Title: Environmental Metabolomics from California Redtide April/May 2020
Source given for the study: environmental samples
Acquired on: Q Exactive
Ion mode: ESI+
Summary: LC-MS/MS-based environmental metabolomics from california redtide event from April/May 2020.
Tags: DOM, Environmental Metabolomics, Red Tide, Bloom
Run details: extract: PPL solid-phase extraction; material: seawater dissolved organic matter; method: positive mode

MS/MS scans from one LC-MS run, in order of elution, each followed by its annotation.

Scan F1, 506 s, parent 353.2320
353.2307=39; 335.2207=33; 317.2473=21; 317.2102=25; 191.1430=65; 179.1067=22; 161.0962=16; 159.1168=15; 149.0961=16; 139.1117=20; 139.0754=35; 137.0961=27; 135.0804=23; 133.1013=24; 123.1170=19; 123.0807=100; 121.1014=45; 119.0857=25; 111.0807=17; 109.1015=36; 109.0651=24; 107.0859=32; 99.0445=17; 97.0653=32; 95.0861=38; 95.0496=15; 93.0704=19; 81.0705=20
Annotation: The ion is C20H33O5+. Estimated probability 1.00.
Peak formulas, by exact mass: 353.2307 precursor | 191.1430 C13H19O+ | 179.1067 C11H15O2+ | 161.0962 C11H13O+ | 159.1168 C12H15+ | 139.1117 C9H15O+ | 139.0754 C8H11O2+ | 123.1170 C9H15+ | 119.0857 C9H11+ | 111.0807 C7H11O+ | 109.1015 C8H13+ | 109.0651 C7H9O+ | 107.0859 C8H11+ | 99.0445 C5H7O2+ | 97.0653 C6H9O+ | 95.0861 C7H11+ | 95.0496 C6H7O+ | 93.0704 C7H9+ | 81.0705 C6H9+

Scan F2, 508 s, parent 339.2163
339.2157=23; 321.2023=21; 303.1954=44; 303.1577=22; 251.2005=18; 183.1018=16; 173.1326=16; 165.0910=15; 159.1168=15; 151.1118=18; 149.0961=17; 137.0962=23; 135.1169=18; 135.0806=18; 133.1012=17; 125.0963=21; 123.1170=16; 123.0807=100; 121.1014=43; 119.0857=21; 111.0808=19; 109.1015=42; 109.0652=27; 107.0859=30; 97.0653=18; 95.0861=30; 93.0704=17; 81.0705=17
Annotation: The ion is C19H31O5+. Estimated probability 0.99.
Peak formulas, by exact mass: 339.2157 precursor | 303.1954 C19H27O3+ (2 H2O lost) | 251.2005 C16H27O2+ (C3H4O3 lost) | 183.1018 C10H15O3+ | 173.1326 C13H17+ | 165.0910 C10H13O2+ | 159.1168 C12H15+ | 151.1118 C10H15O+ | 125.0963 C8H13O+ | 123.1170 C9H15+ | 119.0857 C9H11+ | 111.0808 C7H11O+ | 109.1015 C8H13+ | 109.0652 C7H9O+ | 107.0859 C8H11+ | 97.0653 C6H9O+ | 95.0861 C7H11+ | 93.0704 C7H9+ | 81.0705 C6H9+

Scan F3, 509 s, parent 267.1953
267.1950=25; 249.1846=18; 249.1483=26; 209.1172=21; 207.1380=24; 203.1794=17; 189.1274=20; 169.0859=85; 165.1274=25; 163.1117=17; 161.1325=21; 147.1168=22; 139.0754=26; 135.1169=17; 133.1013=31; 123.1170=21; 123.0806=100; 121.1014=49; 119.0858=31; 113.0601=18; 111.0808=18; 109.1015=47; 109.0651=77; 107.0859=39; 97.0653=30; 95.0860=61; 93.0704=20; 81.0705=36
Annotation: The ion is C16H27O3+. Estimated probability 1.00.
Peak formulas, by exact mass: 267.1950 precursor | 249.1846 C16H25O2+ (H2O lost) | 209.1172 C12H17O3+ (C4H10 lost) | 207.1380 C13H19O2+ (C3H8O lost) | 203.1794 C15H23+ (CH2O2 + H2O lost) | 189.1274 C13H17O+ (C3H10O2 lost) | 169.0859 C9H13O3+ (C7H14 lost) | 165.1274 C11H17O+ | 163.1117 C11H15O+ | 161.1325 C12H17+ | 147.1168 C11H15+ | 139.0754 C8H11O2+ | 123.1170 C9H15+ | 119.0858 C9H11+ | 113.0601 C6H9O2+ | 111.0808 C7H11O+ | 109.1015 C8H13+ | 109.0651 C7H9O+ | 107.0859 C8H11+ | 97.0653 C6H9O+ | 95.0860 C7H11+ | 93.0704 C7H9+ | 81.0705 C6H9+

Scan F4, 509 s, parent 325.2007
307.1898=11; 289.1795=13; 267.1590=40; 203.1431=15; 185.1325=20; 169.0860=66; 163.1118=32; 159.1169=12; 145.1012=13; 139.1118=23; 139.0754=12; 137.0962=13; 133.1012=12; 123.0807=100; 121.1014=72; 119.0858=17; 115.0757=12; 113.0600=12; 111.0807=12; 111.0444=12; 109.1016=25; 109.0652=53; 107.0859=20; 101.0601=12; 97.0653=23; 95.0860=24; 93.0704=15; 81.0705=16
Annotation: The ion is C18H29O5+. Estimated probability 0.99.
Peak formulas, by exact mass: 267.1590 C15H23O4+ (C3H6O lost) | 203.1431 C14H19O+ | 169.0860 C9H13O3+ | 163.1118 C11H15O+ | 159.1169 C12H15+ | 139.1118 C9H15O+ | 139.0754 C8H11O2+ | 119.0858 C9H11+ | 115.0757 C6H11O2+ | 113.0600 C6H9O2+ | 111.0807 C7H11O+ | 111.0444 C6H7O2+ | 109.1016 C8H13+ | 109.0652 C7H9O+ | 107.0859 C8H11+ | 101.0601 C5H9O2+ | 97.0653 C6H9O+ | 95.0860 C7H11+ | 93.0704 C7H9+ | 81.0705 C6H9+

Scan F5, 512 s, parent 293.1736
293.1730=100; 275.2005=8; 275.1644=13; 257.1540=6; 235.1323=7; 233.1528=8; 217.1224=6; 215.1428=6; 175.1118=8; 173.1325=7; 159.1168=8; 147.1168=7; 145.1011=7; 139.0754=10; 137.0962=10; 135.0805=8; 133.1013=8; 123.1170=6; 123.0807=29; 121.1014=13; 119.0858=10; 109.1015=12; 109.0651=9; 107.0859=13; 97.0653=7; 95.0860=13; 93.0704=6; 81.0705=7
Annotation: Unknown.

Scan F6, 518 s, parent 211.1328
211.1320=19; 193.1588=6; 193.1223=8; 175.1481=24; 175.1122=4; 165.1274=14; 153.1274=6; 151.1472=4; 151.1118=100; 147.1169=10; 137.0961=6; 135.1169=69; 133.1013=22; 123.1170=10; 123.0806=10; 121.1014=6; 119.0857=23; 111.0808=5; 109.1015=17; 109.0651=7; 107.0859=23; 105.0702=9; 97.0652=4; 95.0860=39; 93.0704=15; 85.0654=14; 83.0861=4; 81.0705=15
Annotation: Likely formula C12H18O3 ([M+H]+, ion C12H19O3+). Estimated probability 0.83.
Peak formulas, by exact mass: 211.1320 precursor | 193.1223 C12H17O2+ (H2O lost) | 175.1122 C12H15O+ (2 H2O lost) | 165.1274 C11H17O+ (CH2O2 lost) | 153.1274 C10H17O+ (C2H2O2 lost) | 151.1118 C10H15O+ (C2H4O2 lost) | 147.1169 C11H15+ (CH2O2 + H2O lost) | 123.1170 C9H15+ (C3H4O3 lost) | 119.0857 C9H11+ (C3H8O3 lost) | 111.0808 C7H11O+ | 109.1015 C8H13+ | 109.0651 C7H9O+ | 107.0859 C8H11+ | 105.0702 C8H9+ | 95.0860 C7H11+ | 93.0704 C7H9+ | 85.0654 C5H9O+ | 83.0861 C6H11+ | 81.0705 C6H9+

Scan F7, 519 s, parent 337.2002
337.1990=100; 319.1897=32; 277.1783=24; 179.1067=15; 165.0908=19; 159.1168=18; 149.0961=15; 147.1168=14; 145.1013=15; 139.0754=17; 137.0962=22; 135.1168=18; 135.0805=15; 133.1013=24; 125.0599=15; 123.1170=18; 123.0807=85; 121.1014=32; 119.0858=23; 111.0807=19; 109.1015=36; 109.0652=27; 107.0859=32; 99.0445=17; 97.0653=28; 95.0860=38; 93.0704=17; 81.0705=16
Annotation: No confident match or formula.

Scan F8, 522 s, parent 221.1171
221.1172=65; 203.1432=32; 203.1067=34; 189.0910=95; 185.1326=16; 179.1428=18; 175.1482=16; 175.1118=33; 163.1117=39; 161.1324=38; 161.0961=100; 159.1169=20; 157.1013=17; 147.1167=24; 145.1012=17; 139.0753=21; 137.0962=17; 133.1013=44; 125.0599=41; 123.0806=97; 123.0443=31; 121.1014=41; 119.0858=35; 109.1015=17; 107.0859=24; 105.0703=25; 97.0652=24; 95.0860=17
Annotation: The ion is C13H17O3+. May be an in-source fragment. Estimated probability 1.00.
Peak formulas, by exact mass: 221.1172 precursor | 203.1067 C13H15O2+ (H2O lost) | 189.0910 C12H13O2+ (CH4O lost) | 175.1118 C12H15O+ (CH2O2 lost) | 163.1117 C11H15O+ (C2H2O2 lost) | 161.0961 C11H13O+ (C2H4O2 lost) | 159.1169 C12H15+ (CH2O3 lost) | 157.1013 C12H13+ (CH2O2 + H2O lost) | 147.1167 C11H15+ (C2H2O3 lost) | 139.0753 C8H11O2+ (C5H6O lost) | 125.0599 C7H9O2+ (C6H8O lost) | 123.0443 C7H7O2+ (C6H10O lost) | 119.0858 C9H11+ | 109.1015 C8H13+ | 107.0859 C8H11+ | 105.0703 C8H9+ | 97.0652 C6H9O+ | 95.0860 C7H11+

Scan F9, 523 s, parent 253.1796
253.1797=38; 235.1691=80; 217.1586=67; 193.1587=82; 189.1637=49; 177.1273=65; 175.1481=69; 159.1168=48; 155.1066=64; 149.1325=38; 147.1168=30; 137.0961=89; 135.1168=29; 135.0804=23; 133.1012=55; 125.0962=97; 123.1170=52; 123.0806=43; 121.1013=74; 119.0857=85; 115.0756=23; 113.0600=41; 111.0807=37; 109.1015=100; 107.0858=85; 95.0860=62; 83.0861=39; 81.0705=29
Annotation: Likely formula C15H24O3 ([M+H]+, ion C15H25O3+). Estimated probability 0.83.
Peak formulas, by exact mass: 253.1797 precursor | 235.1691 C15H23O2+ (H2O lost) | 217.1586 C15H21O+ (2 H2O lost) | 193.1587 C13H21O+ (C2H4O2 lost) | 189.1637 C14H21+ (CH2O2 + H2O lost) | 177.1273 C12H17O+ (C3H8O2 lost) | 175.1481 C13H19+ (C2H6O3 lost) | 159.1168 C12H15+ (C3H10O3 lost) | 155.1066 C9H15O2+ (C6H10O lost) | 149.1325 C11H17+ | 147.1168 C11H15+ | 125.0962 C8H13O+ | 123.1170 C9H15+ | 119.0857 C9H11+ | 115.0756 C6H11O2+ | 113.0600 C6H9O2+ | 111.0807 C7H11O+ | 109.1015 C8H13+ | 107.0858 C8H11+ | 95.0860 C7H11+ | 83.0861 C6H11+ | 81.0705 C6H9+

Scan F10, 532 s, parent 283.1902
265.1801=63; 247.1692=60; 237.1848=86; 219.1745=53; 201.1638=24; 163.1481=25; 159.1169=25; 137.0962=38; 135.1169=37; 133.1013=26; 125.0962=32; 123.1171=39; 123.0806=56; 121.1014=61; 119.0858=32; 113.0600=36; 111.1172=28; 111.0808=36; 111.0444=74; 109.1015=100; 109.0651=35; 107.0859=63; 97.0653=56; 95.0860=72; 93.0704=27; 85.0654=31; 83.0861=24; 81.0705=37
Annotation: The ion is C16H27O4+. Estimated probability 1.00.
Peak formulas, by exact mass: 265.1801 C16H25O3+ (H2O lost) | 247.1692 C16H23O2+ (2 H2O lost) | 237.1848 C15H25O2+ (CH2O2 lost) | 219.1745 C15H23O+ (CH2O2 + H2O lost) | 201.1638 C15H21+ (CH6O4 lost) | 163.1481 C12H19+ | 125.0962 C8H13O+ | 123.1171 C9H15+ | 119.0858 C9H11+ | 113.0600 C6H9O2+ | 111.1172 C8H15+ | 111.0808 C7H11O+ | 111.0444 C6H7O2+ | 109.1015 C8H13+ | 109.0651 C7H9O+ | 107.0859 C8H11+ | 97.0653 C6H9O+ | 95.0860 C7H11+ | 93.0704 C7H9+ | 85.0654 C5H9O+ | 83.0861 C6H11+ | 81.0705 C6H9+

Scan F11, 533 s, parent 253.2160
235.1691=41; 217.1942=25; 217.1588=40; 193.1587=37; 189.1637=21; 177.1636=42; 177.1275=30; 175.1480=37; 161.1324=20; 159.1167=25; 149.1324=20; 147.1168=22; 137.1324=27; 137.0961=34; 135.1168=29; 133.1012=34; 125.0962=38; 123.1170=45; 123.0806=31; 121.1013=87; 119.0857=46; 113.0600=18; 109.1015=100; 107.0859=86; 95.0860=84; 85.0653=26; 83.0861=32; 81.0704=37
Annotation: The ion is C16H29O2+. Estimated probability 0.98.
Peak formulas, by exact mass: 193.1587 C13H21O+ (C3H8O lost) | 189.1637 C14H21+ (C2H8O2 lost) | 177.1636 C13H21+ (C3H8O2 lost) | 175.1480 C13H19+ (C3H10O2 lost) | 149.1324 C11H17+ | 137.1324 C10H17+ | 125.0962 C8H13O+ | 123.1170 C9H15+ | 119.0857 C9H11+ | 113.0600 C6H9O2+ | 109.1015 C8H13+ | 107.0859 C8H11+ | 95.0860 C7H11+ | 85.0653 C5H9O+ | 83.0861 C6H11+ | 81.0704 C6H9+

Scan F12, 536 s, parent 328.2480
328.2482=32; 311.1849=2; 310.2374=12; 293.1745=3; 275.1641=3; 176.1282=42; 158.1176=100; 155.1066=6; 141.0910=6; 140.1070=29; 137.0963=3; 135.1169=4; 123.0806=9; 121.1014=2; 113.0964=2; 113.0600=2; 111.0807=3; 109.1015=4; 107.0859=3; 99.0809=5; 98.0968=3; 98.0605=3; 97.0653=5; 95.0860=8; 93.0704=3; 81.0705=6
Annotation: [M+H]+ of C18H33NO4; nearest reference CC(C)CC1NC(=O)CCCCCCCC(C)OC(=O)CC1O, or a close isomer.
Peak formulas, by exact mass: 328.2482 precursor | 176.1282 C8H18NO3+ | 158.1176 C8H16NO2+ | 140.1070 C8H14NO+ | 107.0859 C8H11+

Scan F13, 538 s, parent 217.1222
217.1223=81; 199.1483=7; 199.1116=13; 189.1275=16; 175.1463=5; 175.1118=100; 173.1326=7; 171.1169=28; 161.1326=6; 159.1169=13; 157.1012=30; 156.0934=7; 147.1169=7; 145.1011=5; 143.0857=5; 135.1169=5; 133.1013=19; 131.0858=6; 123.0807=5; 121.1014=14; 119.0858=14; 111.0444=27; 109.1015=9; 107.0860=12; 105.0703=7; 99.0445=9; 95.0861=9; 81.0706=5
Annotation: The ion is C14H17O2+. Estimated probability 1.00.
Peak formulas, by exact mass: 217.1223 precursor | 199.1116 C14H15O+ (H2O lost) | 189.1275 C13H17O+ (CO lost) | 175.1118 C12H15O+ (C2H2O lost) | 173.1326 C13H17+ (CO2 lost) | 171.1169 C13H15+ (CH2O2 lost) | 161.1326 C12H17+ (C2O2 lost) | 159.1169 C12H15+ (C2H2O2 lost) | 157.1012 C12H13+ (C2H4O2 lost) | 147.1169 C11H15+ (C3H2O2 lost) | 143.0857 C11H11+ (C3H6O2 lost) | 131.0858 C10H11+ (C4H6O2 lost) | 119.0858 C9H11+ (C5H6O2 lost) | 111.0444 C6H7O2+ | 109.1015 C8H13+ | 107.0860 C8H11+ | 105.0703 C8H9+ | 99.0445 C5H7O2+ | 95.0861 C7H11+ | 81.0706 C6H9+

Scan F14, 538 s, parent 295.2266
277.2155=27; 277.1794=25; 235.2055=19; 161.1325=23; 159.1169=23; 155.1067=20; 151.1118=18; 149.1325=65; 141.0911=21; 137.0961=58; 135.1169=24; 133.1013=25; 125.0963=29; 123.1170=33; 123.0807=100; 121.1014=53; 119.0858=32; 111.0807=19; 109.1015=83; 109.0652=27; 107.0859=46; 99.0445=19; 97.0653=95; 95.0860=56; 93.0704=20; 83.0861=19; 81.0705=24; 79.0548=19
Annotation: The ion is C18H31O3+. Estimated probability 1.00.
Peak formulas, by exact mass: 235.2055 C16H27O+ (C2H4O2 lost) | 161.1325 C12H17+ | 159.1169 C12H15+ | 155.1067 C9H15O2+ | 151.1118 C10H15O+ | 149.1325 C11H17+ | 141.0911 C8H13O2+ | 125.0963 C8H13O+ | 123.1170 C9H15+ | 119.0858 C9H11+ | 111.0807 C7H11O+ | 109.1015 C8H13+ | 109.0652 C7H9O+ | 107.0859 C8H11+ | 99.0445 C5H7O2+ | 97.0653 C6H9O+ | 95.0860 C7H11+ | 93.0704 C7H9+ | 83.0861 C6H11+ | 81.0705 C6H9+ | 79.0548 C6H7+

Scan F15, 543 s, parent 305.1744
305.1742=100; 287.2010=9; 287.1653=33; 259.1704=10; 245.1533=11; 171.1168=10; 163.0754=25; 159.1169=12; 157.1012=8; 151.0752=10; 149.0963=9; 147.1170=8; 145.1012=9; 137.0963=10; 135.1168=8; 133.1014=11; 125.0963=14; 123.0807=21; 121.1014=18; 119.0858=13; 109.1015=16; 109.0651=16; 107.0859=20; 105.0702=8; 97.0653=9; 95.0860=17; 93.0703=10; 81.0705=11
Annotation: The ion is C18H25O4+. Estimated probability 1.00.
Peak formulas, by exact mass: 305.1742 precursor | 287.1653 C18H23O3+ (H2O lost) | 259.1704 C17H23O2+ (CH2O2 lost) | 245.1533 C16H21O2+ (C2H4O2 lost) | 171.1168 C13H15+ | 163.0754 C10H11O2+ | 159.1169 C12H15+ | 157.1012 C12H13+ | 151.0752 C9H11O2+ | 147.1170 C11H15+ | 125.0963 C8H13O+ | 119.0858 C9H11+ | 109.1015 C8H13+ | 109.0651 C7H9O+ | 107.0859 C8H11+ | 105.0702 C8H9+ | 97.0653 C6H9O+ | 95.0860 C7H11+ | 93.0703 C7H9+ | 81.0705 C6H9+

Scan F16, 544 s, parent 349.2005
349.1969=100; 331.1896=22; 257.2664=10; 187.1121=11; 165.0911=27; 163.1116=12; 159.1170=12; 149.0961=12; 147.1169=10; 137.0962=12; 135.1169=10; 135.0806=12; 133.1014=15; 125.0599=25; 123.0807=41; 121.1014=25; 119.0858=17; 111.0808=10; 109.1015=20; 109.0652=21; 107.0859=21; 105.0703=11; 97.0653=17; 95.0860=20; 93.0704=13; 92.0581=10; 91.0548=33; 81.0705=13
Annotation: Unassigned.

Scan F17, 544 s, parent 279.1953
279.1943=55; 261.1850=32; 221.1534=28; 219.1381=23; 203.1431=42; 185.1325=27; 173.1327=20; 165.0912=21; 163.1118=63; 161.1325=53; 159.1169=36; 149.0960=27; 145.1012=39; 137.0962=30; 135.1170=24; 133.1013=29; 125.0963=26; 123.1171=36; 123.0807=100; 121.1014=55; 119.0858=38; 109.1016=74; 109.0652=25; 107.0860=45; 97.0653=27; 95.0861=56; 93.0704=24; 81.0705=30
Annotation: Not annotated.

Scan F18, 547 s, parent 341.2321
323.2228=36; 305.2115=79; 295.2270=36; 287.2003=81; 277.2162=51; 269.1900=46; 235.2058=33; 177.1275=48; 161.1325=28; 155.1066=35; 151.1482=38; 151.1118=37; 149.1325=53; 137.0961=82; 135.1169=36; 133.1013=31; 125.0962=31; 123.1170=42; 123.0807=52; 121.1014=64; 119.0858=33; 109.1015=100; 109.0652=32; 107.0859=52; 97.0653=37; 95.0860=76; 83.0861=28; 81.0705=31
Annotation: Likely formula C19H32O5 ([M+H]+, ion C19H33O5+). Estimated probability 0.80.
Peak formulas, by exact mass: 323.2228 C19H31O4+ (H2O lost) | 305.2115 C19H29O3+ (2 H2O lost) | 295.2270 C18H31O3+ (CH2O2 lost) | 287.2003 C19H27O2+ (3 H2O lost) | 277.2162 C18H29O2+ (CH2O2 + H2O lost) | 269.1900 C19H25O+ (H8O4 lost) | 235.2058 C16H27O+ | 177.1275 C12H17O+ | 161.1325 C12H17+ | 155.1066 C9H15O2+ | 151.1482 C11H19+ | 151.1118 C10H15O+ | 149.1325 C11H17+ | 125.0962 C8H13O+ | 123.1170 C9H15+ | 119.0858 C9H11+ | 109.1015 C8H13+ | 109.0652 C7H9O+ | 107.0859 C8H11+ | 97.0653 C6H9O+ | 95.0860 C7H11+ | 83.0861 C6H11+ | 81.0705 C6H9+

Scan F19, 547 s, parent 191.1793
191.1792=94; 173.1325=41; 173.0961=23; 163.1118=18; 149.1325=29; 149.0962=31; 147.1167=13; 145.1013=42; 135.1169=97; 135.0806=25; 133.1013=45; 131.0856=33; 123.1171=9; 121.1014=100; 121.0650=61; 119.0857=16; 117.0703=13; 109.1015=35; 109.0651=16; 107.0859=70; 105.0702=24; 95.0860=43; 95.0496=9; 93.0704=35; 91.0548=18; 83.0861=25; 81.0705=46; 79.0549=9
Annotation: The ion is C14H23+. Estimated probability 1.00.
Peak formulas, by exact mass: 191.1792 precursor | 149.1325 C11H17+ (C3H6 lost) | 147.1167 C11H15+ (C3H8 lost) | 123.1171 C9H15+ (C5H8 lost) | 119.0857 C9H11+ (C5H12 lost) | 109.1015 C8H13+ (C6H10 lost) | 107.0859 C8H11+ (C6H12 lost) | 105.0702 C8H9+ (C6H14 lost) | 95.0860 C7H11+ (C7H12 lost) | 93.0704 C7H9+ (C7H14 lost) | 91.0548 C7H7+ | 83.0861 C6H11+ | 81.0705 C6H9+ | 79.0549 C6H7+

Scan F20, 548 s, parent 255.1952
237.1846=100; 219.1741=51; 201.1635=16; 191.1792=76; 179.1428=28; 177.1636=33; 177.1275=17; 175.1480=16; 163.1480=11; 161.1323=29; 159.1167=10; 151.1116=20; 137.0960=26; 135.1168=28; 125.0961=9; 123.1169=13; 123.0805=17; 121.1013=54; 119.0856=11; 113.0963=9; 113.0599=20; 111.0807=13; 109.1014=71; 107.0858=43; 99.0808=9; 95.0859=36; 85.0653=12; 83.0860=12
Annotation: The ion is C15H27O3+. Estimated probability 1.00.
Peak formulas, by exact mass: 237.1846 C15H25O2+ (H2O lost) | 219.1741 C15H23O+ (2 H2O lost) | 201.1635 C15H21+ (3 H2O lost) | 191.1792 C14H23+ (CH2O2 + H2O lost) | 179.1428 C12H19O+ (C3H8O2 lost) | 177.1636 C13H21+ (C2H6O3 lost) | 177.1275 C12H17O+ (C3H10O2 lost) | 175.1480 C13H19+ (C2H8O3 lost) | 163.1480 C12H19+ (C3H8O3 lost) | 161.1323 C12H17+ (C3H10O3 lost) | 159.1167 C12H15+ (C3H12O3 lost) | 151.1116 C10H15O+ | 125.0961 C8H13O+ | 123.1169 C9H15+ | 119.0856 C9H11+ | 113.0963 C7H13O+ | 113.0599 C6H9O2+ | 111.0807 C7H11O+ | 109.1014 C8H13+ | 107.0858 C8H11+ | 99.0808 C6H11O+ | 95.0859 C7H11+ | 85.0653 C5H9O+ | 83.0860 C6H11+

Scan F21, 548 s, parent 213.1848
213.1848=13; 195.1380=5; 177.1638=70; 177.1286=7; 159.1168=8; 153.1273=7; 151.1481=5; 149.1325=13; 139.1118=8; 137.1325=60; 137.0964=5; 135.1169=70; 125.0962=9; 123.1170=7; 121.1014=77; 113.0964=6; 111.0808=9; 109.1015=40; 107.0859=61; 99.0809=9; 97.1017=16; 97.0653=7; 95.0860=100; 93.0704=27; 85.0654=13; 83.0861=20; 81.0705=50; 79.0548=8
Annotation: Likely formula C13H24O2 ([M+H]+, ion C13H25O2+). Estimated probability 0.88.
Peak formulas, by exact mass: 213.1848 precursor | 177.1638 C13H21+ (2 H2O lost) | 153.1273 C10H17O+ (C3H8O lost) | 151.1481 C11H19+ (C2H6O2 lost) | 149.1325 C11H17+ (C2H8O2 lost) | 139.1118 C9H15O+ (C4H10O lost) | 137.1325 C10H17+ (C3H8O2 lost) | 125.0962 C8H13O+ (C5H12O lost) | 123.1170 C9H15+ (C4H10O2 lost) | 113.0964 C7H13O+ | 111.0808 C7H11O+ | 109.1015 C8H13+ | 107.0859 C8H11+ | 99.0809 C6H11O+ | 97.1017 C7H13+ | 97.0653 C6H9O+ | 95.0860 C7H11+ | 93.0704 C7H9+ | 85.0654 C5H9O+ | 83.0861 C6H11+ | 81.0705 C6H9+ | 79.0548 C6H7+

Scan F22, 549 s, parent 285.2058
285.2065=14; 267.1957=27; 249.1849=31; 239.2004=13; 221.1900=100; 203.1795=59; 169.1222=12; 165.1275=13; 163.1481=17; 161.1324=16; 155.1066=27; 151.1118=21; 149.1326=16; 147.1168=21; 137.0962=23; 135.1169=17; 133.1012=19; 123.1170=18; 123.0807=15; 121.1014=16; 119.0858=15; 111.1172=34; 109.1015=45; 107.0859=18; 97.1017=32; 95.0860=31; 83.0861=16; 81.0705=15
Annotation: The ion is C16H29O4+. Estimated probability 0.99.
Peak formulas, by exact mass: 285.2065 precursor | 267.1957 C16H27O3+ (H2O lost) | 249.1849 C16H25O2+ (2 H2O lost) | 239.2004 C15H27O2+ (CH2O2 lost) | 221.1900 C15H25O+ (CH2O2 + H2O lost) | 203.1795 C15H23+ (CH6O4 lost) | 169.1222 C10H17O2+ | 165.1275 C11H17O+ | 163.1481 C12H19+ | 155.1066 C9H15O2+ | 151.1118 C10H15O+ | 149.1326 C11H17+ | 147.1168 C11H15+ | 123.1170 C9H15+ | 119.0858 C9H11+ | 111.1172 C8H15+ | 109.1015 C8H13+ | 107.0859 C8H11+ | 97.1017 C7H13+ | 95.0860 C7H11+ | 83.0861 C6H11+ | 81.0705 C6H9+
